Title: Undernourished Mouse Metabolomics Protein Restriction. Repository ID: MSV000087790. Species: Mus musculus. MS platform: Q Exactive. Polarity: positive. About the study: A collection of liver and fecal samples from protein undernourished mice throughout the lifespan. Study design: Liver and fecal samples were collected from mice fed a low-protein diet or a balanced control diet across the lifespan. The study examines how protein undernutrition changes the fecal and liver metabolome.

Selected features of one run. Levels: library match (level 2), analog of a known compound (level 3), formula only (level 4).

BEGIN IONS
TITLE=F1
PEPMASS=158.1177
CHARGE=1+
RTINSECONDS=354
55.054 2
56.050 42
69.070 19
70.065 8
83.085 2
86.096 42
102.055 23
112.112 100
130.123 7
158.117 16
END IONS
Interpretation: C8H16NO2+; most likely C8H15NO2 as [M+H]+. No structure assigned. (p = 0.87).
Peaks:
158.117 = C8H16NO2+ (precursor)
130.123 = C7H16NO+
112.112 = C7H14N+
102.055 = C4H8NO2+
86.096 = C5H12N+
70.065 = C4H8N+
69.070 = C5H9+
56.050 = C3H6N+
Ranked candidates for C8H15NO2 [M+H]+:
2-(ethenylamino)-4-methylpentanoic acid, C=CNC(CC(C)C)C(=O)O, p=0.13
2-methyl-4-(2-methylpropyl)-1,3-oxazolidin-5-one, CC(C)CC1NC(C)OC1=O, p=0.04
none of these, p=0.83

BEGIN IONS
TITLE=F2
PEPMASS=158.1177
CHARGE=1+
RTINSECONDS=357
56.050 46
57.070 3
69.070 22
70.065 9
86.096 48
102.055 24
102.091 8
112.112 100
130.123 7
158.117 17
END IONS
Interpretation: C8H16NO2+; most likely C8H15NO2 as [M+H]+. No structure assigned. (p = 0.87).
Peaks:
158.117 = C8H16NO2+ (precursor)
130.123 = C7H16NO+
112.112 = C7H14N+
102.091 = C5H12NO+
102.055 = C4H8NO2+
86.096 = C5H12N+
70.065 = C4H8N+
69.070 = C5H9+
56.050 = C3H6N+
Ranked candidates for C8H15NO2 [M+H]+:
2-(ethenylamino)-4-methylpentanoic acid, C=CNC(CC(C)C)C(=O)O, p=0.13
2-methyl-4-(2-methylpropyl)-1,3-oxazolidin-5-one, CC(C)CC1NC(C)OC1=O, p=0.04
none of these, p=0.83

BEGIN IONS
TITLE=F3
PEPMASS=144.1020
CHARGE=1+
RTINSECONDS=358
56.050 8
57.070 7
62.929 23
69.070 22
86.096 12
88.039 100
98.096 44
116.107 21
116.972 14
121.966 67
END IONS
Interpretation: The ion is C7H14NO2+. (p = 0.98).
Peaks:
116.107 = C6H14NO+
98.096 = C6H12N+
88.039 = C3H6NO2+
86.096 = C5H12N+
69.070 = C5H9+
57.070 = C4H9+
56.050 = C3H6N+

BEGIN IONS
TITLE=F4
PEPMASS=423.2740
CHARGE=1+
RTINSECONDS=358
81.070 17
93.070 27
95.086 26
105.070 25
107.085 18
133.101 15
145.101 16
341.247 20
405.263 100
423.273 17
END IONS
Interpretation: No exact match. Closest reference: cholic acid, CC(CCC(=O)O)C1CCC2C3C(O)CC4CC(O)CCC4(C)C3CC(O)C12C ([M+H-H2O]+ 391.2843), shifted by +31.9898 (+O2). Ion formula C24H39O6+. Treat the relationship as a lead only.
Peaks:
423.273 = C24H39O6+ (precursor)
405.263 = C24H37O5+
341.247 = C23H33O2+
145.101 = C11H13+
133.101 = C10H13+
107.085 = C8H11+
105.070 = C8H9+
95.086 = C7H11+
93.070 = C7H9+
81.070 = C6H9+

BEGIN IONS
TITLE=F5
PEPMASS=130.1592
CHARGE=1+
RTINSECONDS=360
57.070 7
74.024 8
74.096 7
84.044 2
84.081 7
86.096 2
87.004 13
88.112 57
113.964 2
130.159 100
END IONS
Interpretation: The ion is C8H20N+. (p = 1.00).
Peaks:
130.159 = C8H20N+ (precursor)
88.112 = C5H14N+
74.096 = C4H12N+
57.070 = C4H9+

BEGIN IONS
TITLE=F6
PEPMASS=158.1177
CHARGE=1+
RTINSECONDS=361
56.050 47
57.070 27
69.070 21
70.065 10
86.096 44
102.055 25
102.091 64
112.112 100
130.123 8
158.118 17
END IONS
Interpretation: C8H16NO2+; most likely C8H15NO2 as [M+H]+. No structure assigned. (p = 0.85).
Peaks:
158.118 = C8H16NO2+ (precursor)
130.123 = C7H16NO+
112.112 = C7H14N+
102.091 = C5H12NO+
102.055 = C4H8NO2+
86.096 = C5H12N+
70.065 = C4H8N+
69.070 = C5H9+
57.070 = C4H9+
56.050 = C3H6N+
Ranked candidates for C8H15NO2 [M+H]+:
2-(ethenylamino)-4-methylpentanoic acid, C=CNC(CC(C)C)C(=O)O, p=0.13
2-methyl-4-(2-methylpropyl)-1,3-oxazolidin-5-one, CC(C)CC1NC(C)OC1=O, p=0.04
none of these, p=0.83

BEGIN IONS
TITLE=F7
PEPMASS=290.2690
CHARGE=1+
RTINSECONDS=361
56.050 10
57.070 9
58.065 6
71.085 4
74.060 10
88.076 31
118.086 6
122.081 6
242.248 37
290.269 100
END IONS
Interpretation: C16H36NO3+; most likely C16H35NO3 as [M+H]+. No structure assigned. (p = 0.90).
Peaks:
290.269 = C16H36NO3+ (precursor)
242.248 = C15H32NO+
122.081 = C4H12NO3+
118.086 = C5H12NO2+
88.076 = C4H10NO+
74.060 = C3H8NO+
71.085 = C5H11+
58.065 = C3H8N+
57.070 = C4H9+
56.050 = C3H6N+
Ranked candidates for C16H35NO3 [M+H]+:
N,N-bis(2-hydroxyethyl)dodecan-1-amine oxide, CCCCCCCCCCCC[N+]([O-])(CCO)CCO, p=0.49
none of these, p=0.51

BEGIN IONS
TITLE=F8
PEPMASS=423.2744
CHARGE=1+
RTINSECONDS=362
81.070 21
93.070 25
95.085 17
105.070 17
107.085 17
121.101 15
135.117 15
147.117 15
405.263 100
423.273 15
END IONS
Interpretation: Best ion formula, uncertain: C24H39O6+. (p = 0.79).
Peaks:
423.273 = C24H39O6+ (precursor)
405.263 = C24H37O5+
147.117 = C11H15+
135.117 = C10H15+
121.101 = C9H13+
107.085 = C8H11+
105.070 = C8H9+
95.085 = C7H11+
93.070 = C7H9+
81.070 = C6H9+

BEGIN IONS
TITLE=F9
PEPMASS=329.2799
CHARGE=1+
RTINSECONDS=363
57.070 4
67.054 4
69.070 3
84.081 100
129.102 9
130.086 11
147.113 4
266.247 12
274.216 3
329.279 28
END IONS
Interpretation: [M+H]+ of Lauroyl Lysine (C18H36N2O3); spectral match. CCCCCCCCCCCC(=O)NCCCCC(N)C(=O)O Ambiguous: Lys-C12:0 fits too.
Peaks:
329.279 = C18H37N2O3+ (precursor)
266.247 = C17H32NO+
147.113 = C6H15N2O2+
130.086 = C6H12NO2+
129.102 = C6H13N2O+
84.081 = C5H10N+

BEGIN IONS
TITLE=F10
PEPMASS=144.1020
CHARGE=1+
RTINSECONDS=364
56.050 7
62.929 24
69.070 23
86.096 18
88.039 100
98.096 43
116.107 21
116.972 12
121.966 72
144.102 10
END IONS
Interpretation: The ion is C7H14NO2+. (p = 0.98).
Peaks:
144.102 = C7H14NO2+ (precursor)
116.107 = C6H14NO+
98.096 = C6H12N+
88.039 = C3H6NO2+
86.096 = C5H12N+
69.070 = C5H9+
56.050 = C3H6N+

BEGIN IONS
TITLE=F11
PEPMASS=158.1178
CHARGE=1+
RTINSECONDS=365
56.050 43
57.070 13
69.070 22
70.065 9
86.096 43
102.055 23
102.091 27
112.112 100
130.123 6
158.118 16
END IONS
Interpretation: C8H16NO2+; most likely C8H15NO2 as [M+H]+. No structure assigned. (p = 0.86).
Peaks:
158.118 = C8H16NO2+ (precursor)
130.123 = C7H16NO+
112.112 = C7H14N+
102.091 = C5H12NO+
102.055 = C4H8NO2+
86.096 = C5H12N+
70.065 = C4H8N+
69.070 = C5H9+
57.070 = C4H9+
56.050 = C3H6N+
Ranked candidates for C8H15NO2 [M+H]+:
2-(ethenylamino)-4-methylpentanoic acid, C=CNC(CC(C)C)C(=O)O, p=0.13
2-methyl-4-(2-methylpropyl)-1,3-oxazolidin-5-one, CC(C)CC1NC(C)OC1=O, p=0.04
none of these, p=0.83

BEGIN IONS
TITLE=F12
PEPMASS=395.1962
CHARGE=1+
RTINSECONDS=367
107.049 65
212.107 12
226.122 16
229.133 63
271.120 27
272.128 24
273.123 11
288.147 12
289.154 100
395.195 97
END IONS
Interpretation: C23H27N2O4+; most likely C23H26N2O4 as [M+H]+. No structure assigned. (p = 0.91).
Peaks:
395.195 = C23H27N2O4+ (precursor)
289.154 = C16H21N2O3+
288.147 = C16H20N2O3+•
273.123 = C15H17N2O3+
272.128 = C16H18NO3+
271.120 = C16H17NO3+•
229.133 = C14H17N2O+
226.122 = C15H16NO+
212.107 = C14H14NO+
107.049 = C7H7O+

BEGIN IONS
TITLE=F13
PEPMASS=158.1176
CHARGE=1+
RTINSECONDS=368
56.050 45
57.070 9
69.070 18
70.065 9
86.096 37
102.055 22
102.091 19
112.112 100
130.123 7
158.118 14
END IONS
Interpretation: C8H16NO2+; most likely C8H15NO2 as [M+H]+. No structure assigned. (p = 0.86).
Peaks:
158.118 = C8H16NO2+ (precursor)
130.123 = C7H16NO+
112.112 = C7H14N+
102.091 = C5H12NO+
102.055 = C4H8NO2+
86.096 = C5H12N+
70.065 = C4H8N+
69.070 = C5H9+
57.070 = C4H9+
56.050 = C3H6N+
Ranked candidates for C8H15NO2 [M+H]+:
2-(ethenylamino)-4-methylpentanoic acid, C=CNC(CC(C)C)C(=O)O, p=0.13
2-methyl-4-(2-methylpropyl)-1,3-oxazolidin-5-one, CC(C)CC1NC(C)OC1=O, p=0.04
none of these, p=0.83

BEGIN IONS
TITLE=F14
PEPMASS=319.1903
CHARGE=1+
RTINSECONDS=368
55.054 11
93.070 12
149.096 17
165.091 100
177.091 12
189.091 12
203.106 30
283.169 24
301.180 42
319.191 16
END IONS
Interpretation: The ion is C19H27O4+. (p = 1.00).
Peaks:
319.191 = C19H27O4+ (precursor)
301.180 = C19H25O3+
283.169 = C19H23O2+
203.106 = C13H15O2+
189.091 = C12H13O2+
177.091 = C11H13O2+
165.091 = C10H13O2+
149.096 = C10H13O+
93.070 = C7H9+
55.054 = C4H7+

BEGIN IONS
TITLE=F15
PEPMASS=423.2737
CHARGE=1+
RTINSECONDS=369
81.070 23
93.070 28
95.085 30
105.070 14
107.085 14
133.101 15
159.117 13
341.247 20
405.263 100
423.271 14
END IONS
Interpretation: Best ion formula, uncertain: C24H39O6+. (p = 0.79).
Peaks:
423.271 = C24H39O6+ (precursor)
405.263 = C24H37O5+
341.247 = C23H33O2+
159.117 = C12H15+
133.101 = C10H13+
107.085 = C8H11+
105.070 = C8H9+
95.085 = C7H11+
93.070 = C7H9+
81.070 = C6H9+

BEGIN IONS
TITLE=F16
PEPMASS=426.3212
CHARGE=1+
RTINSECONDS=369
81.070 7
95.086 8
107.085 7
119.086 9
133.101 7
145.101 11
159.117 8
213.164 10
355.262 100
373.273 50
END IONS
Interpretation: Level 2: cholic acid | C24H40O5 | [M+NH4]+ | CC(CCC(=O)O)C1CCC2C3C(O)CC4CC(O)CCC4(C)C3CC(O)C12C.
Peaks:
373.273 = C24H37O3+
355.262 = C24H35O2+
213.164 = C16H21+
159.117 = C12H15+
145.101 = C11H13+
133.101 = C10H13+
119.086 = C9H11+
107.085 = C8H11+
95.086 = C7H11+
81.070 = C6H9+

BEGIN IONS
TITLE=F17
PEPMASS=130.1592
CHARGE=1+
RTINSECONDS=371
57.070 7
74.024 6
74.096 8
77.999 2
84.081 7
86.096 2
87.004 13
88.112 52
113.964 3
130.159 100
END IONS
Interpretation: The ion is C8H20N+. Class: Organonitrogen compounds. (p = 1.00).
Peaks:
130.159 = C8H20N+ (precursor)
88.112 = C5H14N+
74.096 = C4H12N+
57.070 = C4H9+

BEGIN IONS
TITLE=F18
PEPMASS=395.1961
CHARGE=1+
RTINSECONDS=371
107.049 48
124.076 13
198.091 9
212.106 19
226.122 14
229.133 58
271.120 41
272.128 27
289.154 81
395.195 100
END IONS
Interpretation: C23H27N2O4+; most likely C23H26N2O4 as [M+H]+. No structure assigned. (p = 0.90).
Peaks:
395.195 = C23H27N2O4+ (precursor)
289.154 = C16H21N2O3+
272.128 = C16H18NO3+
271.120 = C16H17NO3+•
229.133 = C14H17N2O+
226.122 = C15H16NO+
198.091 = C13H12NO+
124.076 = C7H10NO+
107.049 = C7H7O+

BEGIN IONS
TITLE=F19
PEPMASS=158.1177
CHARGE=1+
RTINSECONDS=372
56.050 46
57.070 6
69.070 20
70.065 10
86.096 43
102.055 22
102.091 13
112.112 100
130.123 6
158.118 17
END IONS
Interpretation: C8H16NO2+; most likely C8H15NO2 as [M+H]+. No structure assigned. (p = 0.87).
Peaks:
158.118 = C8H16NO2+ (precursor)
130.123 = C7H16NO+
112.112 = C7H14N+
102.091 = C5H12NO+
102.055 = C4H8NO2+
86.096 = C5H12N+
70.065 = C4H8N+
69.070 = C5H9+
57.070 = C4H9+
56.050 = C3H6N+
Ranked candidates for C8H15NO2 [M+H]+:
2-(ethenylamino)-4-methylpentanoic acid, C=CNC(CC(C)C)C(=O)O, p=0.13
2-methyl-4-(2-methylpropyl)-1,3-oxazolidin-5-one, CC(C)CC1NC(C)OC1=O, p=0.04
none of these, p=0.83

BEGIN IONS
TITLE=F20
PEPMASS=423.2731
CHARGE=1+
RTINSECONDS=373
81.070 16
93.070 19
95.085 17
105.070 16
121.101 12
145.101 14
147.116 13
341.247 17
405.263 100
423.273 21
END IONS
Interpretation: Best ion formula, uncertain: C24H39O6+. (p = 0.79).
Peaks:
423.273 = C24H39O6+ (precursor)
405.263 = C24H37O5+
341.247 = C23H33O2+
147.116 = C11H15+
145.101 = C11H13+
121.101 = C9H13+
105.070 = C8H9+
95.085 = C7H11+
93.070 = C7H9+
81.070 = C6H9+
